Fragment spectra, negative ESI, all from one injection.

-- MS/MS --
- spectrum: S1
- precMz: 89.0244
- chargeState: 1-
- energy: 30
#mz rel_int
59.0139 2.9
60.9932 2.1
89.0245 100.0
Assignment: Ion C3H5O3-, likely [M-H]- of C3H6O3; structure open. Retention time: 6.3 min.
Structure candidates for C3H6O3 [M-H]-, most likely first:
0.15 3-hydroxypropionic acid, O=C(O)CCO
0.07 Methoxyacetic acid, COCC(=O)O
0.07 Lactic acid, CC(O)C(=O)O
0.05 monoethyl carbonate, CCOC(=O)O
0.05 Dihydroxyacetone, O=C(CO)CO
0.61 something else
Peak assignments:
59.0139 C2H3O2- loss of CH2O
60.9932 CHO3- loss of C2H4
89.0245 precursor

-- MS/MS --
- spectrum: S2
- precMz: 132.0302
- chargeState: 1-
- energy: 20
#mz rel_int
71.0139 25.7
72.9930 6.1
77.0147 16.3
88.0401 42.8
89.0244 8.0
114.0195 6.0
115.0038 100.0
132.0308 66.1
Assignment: C4H7NO4, seen as [M-H]-; assigned to Aspartic acid, NC(CC(=O)O)C(=O)O. Likely class: Carboxylic acids and derivatives. Retention time: 6.3 min.
Structure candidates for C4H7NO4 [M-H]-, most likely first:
0.95 Aspartic acid, NC(CC(=O)O)C(=O)O
0.05 something else
Peak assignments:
71.0139 C3H3O2- loss of CH3NO2
72.9930 C2HO3- loss of C2H5NO
88.0401 C3H6NO2- loss of CO2
89.0244 C3H5O3- loss of HNCO
114.0195 C4H4NO3- loss of H2O
115.0038 C4H3O4- loss of NH3
132.0308 precursor

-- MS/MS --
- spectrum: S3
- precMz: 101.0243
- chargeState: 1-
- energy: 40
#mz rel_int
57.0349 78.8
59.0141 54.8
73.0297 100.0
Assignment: Composition C4H5O3-; not identified further. Retention time: 6.3 min.
Peak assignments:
57.0349 C3H5O- loss of CO2
59.0141 C2H3O2- loss of C2H2O
73.0297 C3H5O2- loss of CO

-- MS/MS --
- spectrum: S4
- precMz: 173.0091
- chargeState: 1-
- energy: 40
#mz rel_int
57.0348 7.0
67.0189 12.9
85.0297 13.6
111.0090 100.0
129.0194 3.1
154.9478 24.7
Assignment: Composition C6H5O6-; not identified further. Retention time: 6.3 min.
Peak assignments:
57.0348 C3H5O-
67.0189 C4H3O-
85.0297 C4H5O2- loss of C2O4
111.0090 C5H3O3- loss of CH2O3

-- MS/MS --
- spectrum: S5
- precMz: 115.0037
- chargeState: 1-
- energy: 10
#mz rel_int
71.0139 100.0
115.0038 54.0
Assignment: Composition C4H3O4-; not identified further. Retention time: 6.3 min.
Peak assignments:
71.0139 C3H3O2- loss of CO2
115.0038 precursor

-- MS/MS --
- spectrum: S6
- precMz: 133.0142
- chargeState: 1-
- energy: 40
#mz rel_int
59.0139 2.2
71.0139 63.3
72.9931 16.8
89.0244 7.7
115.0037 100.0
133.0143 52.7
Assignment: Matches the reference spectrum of Malic acid. Formula C4H6O5, ion [M-H]-, structure OC(=O)C(O)CC(=O)O. Retention time: 6.3 min.
Peak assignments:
71.0139 C3H3O2- loss of CH2O3
72.9931 C2HO3- loss of C2H4O2
89.0244 C3H5O3- loss of CO2
115.0037 C4H3O4- loss of H2O
133.0143 precursor

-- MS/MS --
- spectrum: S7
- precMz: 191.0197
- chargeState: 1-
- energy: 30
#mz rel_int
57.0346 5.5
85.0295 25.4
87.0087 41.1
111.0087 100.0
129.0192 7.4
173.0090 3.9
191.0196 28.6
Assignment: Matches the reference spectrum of Citric acid. Formula C6H8O7, ion [M-H]-, structure O=C(O)CC(O)(CC(=O)O)C(=O)O. Retention time: 6.3 min.
Peak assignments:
57.0346 C3H5O-
85.0295 C4H5O2-
87.0087 C3H3O3-
111.0087 C5H3O3- loss of CH4O4
129.0192 C5H5O4- loss of CH2O3
173.0090 C6H5O6- loss of H2O
191.0196 precursor

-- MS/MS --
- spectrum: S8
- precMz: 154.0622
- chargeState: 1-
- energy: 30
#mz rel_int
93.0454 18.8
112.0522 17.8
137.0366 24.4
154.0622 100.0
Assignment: Composition C6H8N3O2-; not identified further. Likely class: Carboxylic acids and derivatives. Retention time: 6.4 min.
Peak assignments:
93.0454 C5H5N2- loss of CH3NO2
112.0522 C4H6N3O- loss of C2H2O
137.0366 C6H5N2O2- loss of NH3
154.0622 precursor

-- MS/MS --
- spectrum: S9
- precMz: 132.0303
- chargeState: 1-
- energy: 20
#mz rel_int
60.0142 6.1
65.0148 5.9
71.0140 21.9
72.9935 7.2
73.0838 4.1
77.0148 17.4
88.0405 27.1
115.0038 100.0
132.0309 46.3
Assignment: C4H7NO4, seen as [M-H]-; assigned to Aspartic acid, NC(CC(=O)O)C(=O)O. Likely class: Carboxylic acids and derivatives. Retention time: 6.4 min.
Structure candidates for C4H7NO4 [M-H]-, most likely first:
0.93 Aspartic acid, NC(CC(=O)O)C(=O)O
0.07 something else
Peak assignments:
71.0140 C3H3O2- loss of CH3NO2
72.9935 C2HO3- loss of C2H5NO
88.0405 C3H6NO2- loss of CO2
115.0038 C4H3O4- loss of NH3
132.0309 precursor

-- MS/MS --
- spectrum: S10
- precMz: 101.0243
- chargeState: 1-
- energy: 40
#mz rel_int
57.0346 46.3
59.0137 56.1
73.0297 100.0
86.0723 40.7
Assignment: Composition C4H5O3-; not identified further. Retention time: 6.4 min.
Peak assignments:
57.0346 C3H5O- loss of CO2
59.0137 C2H3O2- loss of C2H2O
73.0297 C3H5O2- loss of CO

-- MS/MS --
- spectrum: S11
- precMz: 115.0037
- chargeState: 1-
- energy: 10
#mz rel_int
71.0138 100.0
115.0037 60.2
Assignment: Composition C4H3O4-; not identified further. Retention time: 6.4 min.
Peak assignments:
71.0138 C3H3O2- loss of CO2
115.0037 precursor

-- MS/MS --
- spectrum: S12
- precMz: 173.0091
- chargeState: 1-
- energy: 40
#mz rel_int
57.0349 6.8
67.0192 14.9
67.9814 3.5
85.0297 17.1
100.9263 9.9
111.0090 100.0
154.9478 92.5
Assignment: Ion C6H5O6-, likely [M-H]- of C6H6O6; structure open. Retention time: 6.4 min.
Structure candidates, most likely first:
0.30 Aconitic acid, O=C(O)C=C(CC(=O)O)C(=O)O as [M-H]-
0.06 Citric acid, O=C(O)CC(O)(CC(=O)O)C(=O)O as [M-H-H2O]-
0.04 4-hydroxy-2,6-dioxooxane-4-carboxylic acid, O=C1CC(O)(C(=O)O)CC(=O)O1 as [M-H]- (in silico)
0.04 3,4-dihydroxyhexa-2,4-dienedioic acid, O=C(O)C=C(O)C(O)=CC(=O)O as [M-H]-
0.04 5-oxooxolane-2,3-dicarboxylic acid, O=C1CC(C(=O)O)C(C(=O)O)O1 as [M-H]-
0.52 something else
Peak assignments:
57.0349 C3H5O-
67.0192 C4H3O-
85.0297 C4H5O2- loss of C2O4
111.0090 C5H3O3- loss of CH2O3

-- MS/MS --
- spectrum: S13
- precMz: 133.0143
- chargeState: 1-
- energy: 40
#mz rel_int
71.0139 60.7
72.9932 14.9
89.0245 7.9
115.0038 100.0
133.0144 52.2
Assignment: [M-H]-, C4H6O5, OC(=O)C(O)CC(=O)O, Malic acid [level 2]. Retention time: 6.4 min.
Peak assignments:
71.0139 C3H3O2- loss of CH2O3
72.9932 C2HO3- loss of C2H4O2
89.0245 C3H5O3- loss of CO2
115.0038 C4H3O4- loss of H2O
133.0144 precursor

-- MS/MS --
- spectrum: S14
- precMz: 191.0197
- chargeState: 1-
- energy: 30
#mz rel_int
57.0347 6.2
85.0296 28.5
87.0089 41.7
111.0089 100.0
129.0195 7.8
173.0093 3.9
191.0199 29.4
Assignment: [M-H]-, C6H8O7, O=C(O)CC(O)(CC(=O)O)C(=O)O, Citric acid [level 2]. Retention time: 6.4 min.
Peak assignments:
57.0347 C3H5O-
85.0296 C4H5O2-
87.0089 C3H3O3-
111.0089 C5H3O3- loss of CH4O4
129.0195 C5H5O4- loss of CH2O3
173.0093 C6H5O6- loss of H2O
191.0199 precursor

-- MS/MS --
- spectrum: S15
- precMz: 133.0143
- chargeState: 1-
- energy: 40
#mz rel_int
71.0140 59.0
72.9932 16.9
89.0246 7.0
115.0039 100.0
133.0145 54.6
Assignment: Malic acid, C4H6O5, [M-H]-, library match (level 2). SMILES O=C(O)CC(O)C(=O)O. Retention time: 6.5 min.
Peak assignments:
71.0140 C3H3O2- loss of CH2O3
72.9932 C2HO3- loss of C2H4O2
89.0246 C3H5O3- loss of CO2
115.0039 C4H3O4- loss of H2O
133.0145 precursor

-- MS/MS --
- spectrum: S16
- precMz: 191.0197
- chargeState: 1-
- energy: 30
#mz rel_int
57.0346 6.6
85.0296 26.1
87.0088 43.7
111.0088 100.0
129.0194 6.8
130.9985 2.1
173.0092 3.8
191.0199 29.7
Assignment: Putatively Citric acid (C6H8O7, [M-H]-): O=C(O)CC(O)(CC(=O)O)C(=O)O. Retention time: 6.5 min.
Peak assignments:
57.0346 C3H5O-
85.0296 C4H5O2-
87.0088 C3H3O3-
111.0088 C5H3O3- loss of CH4O4
129.0194 C5H5O4- loss of CH2O3
130.9985 C4H3O5- from *C(O)(CC(=O)O)C(=O)O
173.0092 C6H5O6- loss of H2O
191.0199 precursor

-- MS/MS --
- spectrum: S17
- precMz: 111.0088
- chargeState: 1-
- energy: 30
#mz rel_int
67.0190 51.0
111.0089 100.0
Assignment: Composition C5H3O3-; not identified further. Retention time: 6.5 min.
Peak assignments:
67.0190 C4H3O- loss of CO2
111.0089 precursor

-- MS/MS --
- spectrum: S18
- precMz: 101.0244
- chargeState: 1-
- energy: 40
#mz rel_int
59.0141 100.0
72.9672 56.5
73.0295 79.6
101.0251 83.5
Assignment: Composition C4H5O3-; not identified further. Retention time: 6.5 min.
Peak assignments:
59.0141 C2H3O2- loss of C2H2O
73.0295 C3H5O2- loss of CO
101.0251 precursor

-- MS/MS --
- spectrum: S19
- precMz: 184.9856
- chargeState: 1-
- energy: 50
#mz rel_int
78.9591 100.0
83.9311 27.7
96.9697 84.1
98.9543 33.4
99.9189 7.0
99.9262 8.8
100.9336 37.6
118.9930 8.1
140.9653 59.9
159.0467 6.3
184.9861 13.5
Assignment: Ion C3H6O7P-, likely [M-H]- of C3H7O7P; structure open. Retention time: 6.5 min.
Structure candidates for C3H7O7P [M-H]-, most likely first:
0.30 3-phosphoglyceric acid, O=C(O)C(O)COP(=O)(O)O
0.20 2-phosphoglyceric acid, O=C(O)C(CO)OP(=O)(O)O
0.07 phosphono 2,3-dihydroxypropanoate, O=C(OP(=O)(O)O)C(O)CO
0.43 something else
Peak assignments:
78.9591 O3P-
96.9697 H2O4P- loss of C3H4O3
184.9861 precursor

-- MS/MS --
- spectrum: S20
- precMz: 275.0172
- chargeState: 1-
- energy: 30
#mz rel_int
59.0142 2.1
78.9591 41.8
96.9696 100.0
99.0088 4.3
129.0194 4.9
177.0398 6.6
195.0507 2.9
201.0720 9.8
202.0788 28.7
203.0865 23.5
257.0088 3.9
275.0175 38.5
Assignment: Level 3: C6H13O10P | [M-H]- | 6-phosphogluconic acid or isomer | O=C(O)C(O)C(O)C(O)C(O)COP(=O)(O)O. Retention time: 6.6 min.
Peak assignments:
59.0142 C2H3O2-
78.9591 O3P-
96.9696 H2O4P-
99.0088 C4H3O3-
129.0194 C5H5O4-
177.0398 C6H9O6- loss of H3PO4
195.0507 C6H11O7- loss of HPO3
275.0175 precursor

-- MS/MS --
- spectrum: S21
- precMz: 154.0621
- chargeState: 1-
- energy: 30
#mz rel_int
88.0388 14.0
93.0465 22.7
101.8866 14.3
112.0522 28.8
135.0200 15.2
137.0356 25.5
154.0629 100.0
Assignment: Composition C6H8N3O2-; not identified further. Retention time: 6.6 min.
Peak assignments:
93.0465 C5H5N2- loss of CH3NO2
112.0522 C4H6N3O- loss of C2H2O
137.0356 C6H5N2O2- loss of NH3
154.0629 precursor

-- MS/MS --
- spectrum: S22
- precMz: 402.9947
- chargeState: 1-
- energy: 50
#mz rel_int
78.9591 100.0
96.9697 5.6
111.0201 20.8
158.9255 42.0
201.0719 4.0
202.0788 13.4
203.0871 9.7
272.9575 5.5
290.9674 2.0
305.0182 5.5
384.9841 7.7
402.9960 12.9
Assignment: Uridine 5'-diphosphate, C9H14N2O12P2, [M-H]-, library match (level 2). SMILES C1(O)C(COP(=O)(O)OP(=O)(O)O)OC(n2ccc(=O)[nH]c2=O)C1O. Retention time: 6.6 min.
Peak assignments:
78.9591 O3P- metaphosphate
96.9697 H2O4P- dihydrogen phosphate
111.0201 C4H3N2O2- from *n1ccc(=O)[nH]c1=O
272.9575 C5H7O9P2-
290.9674 C5H9O10P2- from *C1OC(COP(=O)(O)OP(=O)(O)O)C(O)C1O
305.0182 C9H10N2O8P- from *P(=O)(O)OCC1OC(n2ccc(=O)[nH]c2=O)C(O)C1O
384.9841 C9H11N2O11P2- loss of H2O
402.9960 precursor

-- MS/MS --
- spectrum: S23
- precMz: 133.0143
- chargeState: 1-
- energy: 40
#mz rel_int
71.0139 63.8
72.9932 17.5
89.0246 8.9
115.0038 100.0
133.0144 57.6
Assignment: Composition C4H5O5-; not identified further. Retention time: 6.6 min.
Peak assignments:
71.0139 C3H3O2- loss of CH2O3
72.9932 C2HO3- loss of C2H4O2
89.0246 C3H5O3- loss of CO2
115.0038 C4H3O4- loss of H2O
133.0144 precursor

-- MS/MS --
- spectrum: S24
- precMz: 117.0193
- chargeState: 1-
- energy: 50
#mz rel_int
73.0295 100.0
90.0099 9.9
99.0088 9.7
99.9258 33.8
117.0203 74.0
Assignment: Composition C4H5O4-; not identified further. Retention time: 6.6 min.
Peak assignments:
73.0295 C3H5O2- loss of CO2
99.0088 C4H3O3- loss of H2O
117.0203 precursor

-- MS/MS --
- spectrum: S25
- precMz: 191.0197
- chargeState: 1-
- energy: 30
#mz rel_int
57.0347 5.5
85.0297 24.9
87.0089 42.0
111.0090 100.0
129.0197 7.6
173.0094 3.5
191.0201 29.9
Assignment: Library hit: Citric acid; C6H8O7; [M-H]-; O=C(O)CC(O)(CC(=O)O)C(=O)O. Retention time: 6.6 min.
Peak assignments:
57.0347 C3H5O-
85.0297 C4H5O2-
87.0089 C3H3O3-
111.0090 C5H3O3- loss of CH4O4
129.0197 C5H5O4- loss of CH2O3
173.0094 C6H5O6- loss of H2O
191.0201 precursor

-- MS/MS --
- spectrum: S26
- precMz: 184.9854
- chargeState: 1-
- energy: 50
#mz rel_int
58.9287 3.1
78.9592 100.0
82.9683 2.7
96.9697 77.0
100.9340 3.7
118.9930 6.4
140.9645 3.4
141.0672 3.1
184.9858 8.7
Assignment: Ion C3H6O7P-, likely [M-H]- of C3H7O7P; structure open. Retention time: 6.6 min.
Structure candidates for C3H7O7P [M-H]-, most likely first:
0.26 3-phosphoglyceric acid, O=C(O)C(O)COP(=O)(O)O
0.26 2-phosphoglyceric acid, O=C(O)C(CO)OP(=O)(O)O
0.07 phosphono 2,3-dihydroxypropanoate, O=C(OP(=O)(O)O)C(O)CO
0.41 something else
Peak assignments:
78.9592 O3P-
96.9697 H2O4P- loss of C3H4O3
184.9858 precursor

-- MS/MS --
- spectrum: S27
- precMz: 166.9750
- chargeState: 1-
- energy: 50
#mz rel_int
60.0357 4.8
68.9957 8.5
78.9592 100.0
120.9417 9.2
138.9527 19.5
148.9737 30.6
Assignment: Ion C3H4O6P-, likely [M-H]- of C3H5O6P; structure open. Retention time: 6.6 min.
Structure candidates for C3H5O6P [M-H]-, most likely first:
0.17 Phosphoenolpyruvate, C=C(OP(=O)(O)O)C(=O)O
0.05 phosphono 2-oxopropanoate, CC(=O)C(=O)OP(=O)(O)O
0.04 phosphono prop-2-eneperoxoate, C=CC(=O)OOP(=O)(O)O
0.74 something else
Peak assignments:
78.9592 O3P- loss of C3H4O3

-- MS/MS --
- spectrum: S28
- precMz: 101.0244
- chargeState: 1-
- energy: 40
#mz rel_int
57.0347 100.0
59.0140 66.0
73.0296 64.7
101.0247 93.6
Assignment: Composition C4H5O3-; not identified further. Retention time: 6.6 min.
Peak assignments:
57.0347 C3H5O- loss of CO2
59.0140 C2H3O2- loss of C2H2O
73.0296 C3H5O2- loss of CO
101.0247 precursor

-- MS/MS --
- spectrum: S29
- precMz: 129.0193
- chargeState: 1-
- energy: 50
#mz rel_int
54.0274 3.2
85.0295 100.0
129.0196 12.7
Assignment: Composition C5H5O4-; not identified further. This ion alone may not settle the call. Retention time: 6.7 min.
Peak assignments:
85.0295 C4H5O2- loss of CO2
129.0196 precursor

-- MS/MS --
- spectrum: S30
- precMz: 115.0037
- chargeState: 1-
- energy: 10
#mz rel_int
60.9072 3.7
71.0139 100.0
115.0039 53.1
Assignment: Composition C4H3O4-; not identified further. Retention time: 6.7 min.
Peak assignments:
71.0139 C3H3O2- loss of CO2
115.0039 precursor

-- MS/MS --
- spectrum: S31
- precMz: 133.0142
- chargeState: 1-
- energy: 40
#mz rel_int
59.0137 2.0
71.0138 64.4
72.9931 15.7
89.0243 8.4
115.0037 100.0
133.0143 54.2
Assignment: Malic acid, C4H6O5, [M-H]-, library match (level 2). SMILES OC(CC(=O)O)C(=O)O. Retention time: 6.7 min.
Peak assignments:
71.0138 C3H3O2- loss of CH2O3
72.9931 C2HO3- loss of C2H4O2
89.0243 C3H5O3- loss of CO2
115.0037 C4H3O4- loss of H2O
133.0143 precursor

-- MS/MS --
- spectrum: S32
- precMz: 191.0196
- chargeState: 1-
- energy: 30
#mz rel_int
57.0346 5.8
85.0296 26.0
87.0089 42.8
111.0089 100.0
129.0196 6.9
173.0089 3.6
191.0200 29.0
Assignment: Putatively Citric acid (C6H8O7, [M-H]-): O=C(O)CC(O)(CC(=O)O)C(=O)O. Retention time: 6.7 min.
Peak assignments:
57.0346 C3H5O-
85.0296 C4H5O2-
87.0089 C3H3O3-
111.0089 C5H3O3- loss of CH4O4
129.0196 C5H5O4- loss of CH2O3
173.0089 C6H5O6- loss of H2O
191.0200 precursor

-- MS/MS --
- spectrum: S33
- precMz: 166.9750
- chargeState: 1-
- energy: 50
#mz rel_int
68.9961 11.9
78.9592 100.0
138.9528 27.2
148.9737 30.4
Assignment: Ion C3H4O6P-, likely [M-H]- of C3H5O6P; structure open. Retention time: 6.7 min.
Structure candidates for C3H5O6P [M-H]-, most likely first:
0.17 Phosphoenolpyruvate, C=C(OP(=O)(O)O)C(=O)O
0.05 phosphono 2-oxopropanoate, CC(=O)C(=O)OP(=O)(O)O
0.04 phosphono prop-2-eneperoxoate, C=CC(=O)OOP(=O)(O)O
0.74 something else
Peak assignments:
78.9592 O3P- loss of C3H4O3

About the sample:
Acquired on: Thermo Orbitrap Exploris 120
Run type: pooled QC
Run details: material: Tumor cells; chromatography: HILIC; Atlantis Premier BEH Z-HILIC Column (2.1 × 100 mm, 1.7 μm)
Dataset: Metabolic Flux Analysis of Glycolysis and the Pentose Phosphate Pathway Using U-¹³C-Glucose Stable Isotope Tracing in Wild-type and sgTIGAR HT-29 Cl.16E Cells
